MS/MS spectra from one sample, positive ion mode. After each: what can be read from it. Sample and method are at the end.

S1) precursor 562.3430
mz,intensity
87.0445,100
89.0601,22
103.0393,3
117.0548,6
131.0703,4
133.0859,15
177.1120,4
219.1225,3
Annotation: Likely formula C24H48O13 ([M+NH4]+, ion C24H52NO13+). Elutes at 5.0 min.
Candidates for C24H48O13 [M+NH4]+, with the chance of each: 22% CC(=O)OCCOCCOCCOCCOCCOCCOCCOCCOCCOCCOCCO (in silico); 78% not listed
Annotated peaks: 87.0445 = C4H7O2+; 89.0601 = C4H9O2+; 117.0548 = C5H9O3+; 131.0703 = C6H11O3+

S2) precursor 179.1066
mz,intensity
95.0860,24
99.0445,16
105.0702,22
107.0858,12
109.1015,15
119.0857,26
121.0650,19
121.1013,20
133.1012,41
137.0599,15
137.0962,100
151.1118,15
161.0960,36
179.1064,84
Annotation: Composition C11H15O2+; not identified further. Elutes at 5.0 min.
Annotated peaks: 95.0860 = C7H11+ (C4H4O2 lost); 99.0445 = C5H7O2+ (C6H8 lost); 105.0702 = C8H9+ (C3H6O2 lost); 107.0858 = C8H11+ (C3H4O2 lost); 109.1015 = C8H13+ (C3H2O2 lost); 119.0857 = C9H11+ (C2H4O2 lost); 121.0650 = C8H9O+ (C3H6O lost); 137.0599 = C8H9O2+ (C3H6 lost); 151.1118 = C10H15O+ (CO lost); 161.0960 = C11H13O+ (H2O lost); 179.1064 = C11H15O2+ (precursor)

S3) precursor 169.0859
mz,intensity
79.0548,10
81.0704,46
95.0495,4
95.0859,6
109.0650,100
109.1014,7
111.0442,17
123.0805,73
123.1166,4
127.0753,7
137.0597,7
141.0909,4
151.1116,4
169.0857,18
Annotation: Composition C9H13O3+; not identified further. Elutes at 5.0 min.
Annotated peaks: 79.0548 = C6H7+ (C3H6O3 lost); 81.0704 = C6H9+ (C3H4O3 lost); 95.0495 = C6H7O+ (C3H6O2 lost); 95.0859 = C7H11+ (C2H2O3 lost); 109.0650 = C7H9O+ (C2H4O2 lost); 111.0442 = C6H7O2+ (C3H6O lost); 127.0753 = C7H11O2+ (C2H2O lost); 137.0597 = C8H9O2+ (CH4O lost); 141.0909 = C8H13O2+ (CO lost); 169.0857 = C9H13O3+ (precursor)

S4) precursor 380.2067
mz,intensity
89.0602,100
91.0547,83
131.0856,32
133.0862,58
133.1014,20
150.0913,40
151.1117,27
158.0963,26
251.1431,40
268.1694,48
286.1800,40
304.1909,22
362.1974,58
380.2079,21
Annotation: Likely formula C20H29NO6 ([M+H]+, ion C20H30NO6+). Elutes at 5.1 min.
Annotated peaks: 89.0602 = C4H9O2+; 91.0547 = C7H7+; 131.0856 = C10H11+; 150.0913 = C9H12NO+; 151.1117 = C10H15O+; 158.0963 = C11H12N+; 251.1431 = C18H19O+; 268.1694 = C18H22NO+; 286.1800 = C18H24NO2+ (C2H6O4 lost); 304.1909 = C18H26NO3+ (C2H4O3 lost); 362.1974 = C20H28NO5+ (H2O lost); 380.2079 = C20H30NO6+ (precursor)

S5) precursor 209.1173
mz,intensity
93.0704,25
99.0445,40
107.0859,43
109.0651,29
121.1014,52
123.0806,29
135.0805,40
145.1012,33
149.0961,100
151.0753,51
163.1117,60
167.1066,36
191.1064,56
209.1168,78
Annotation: Composition C12H17O3+; not identified further. Elutes at 5.0 min.
Annotated peaks: 93.0704 = C7H9+; 99.0445 = C5H7O2+; 107.0859 = C8H11+; 109.0651 = C7H9O+; 145.1012 = C11H13+ (CH2O2 + H2O lost); 151.0753 = C9H11O2+ (C3H6O lost); 163.1117 = C11H15O+ (CH2O2 lost); 167.1066 = C10H15O2+ (C2H2O lost); 191.1064 = C12H15O2+ (H2O lost); 209.1168 = C12H17O3+ (precursor)

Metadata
Source given for the study: environmental samples
MS platform: Q Exactive
Material: seawater dissolved organic matter
Extract: PPL solid-phase extraction
Title: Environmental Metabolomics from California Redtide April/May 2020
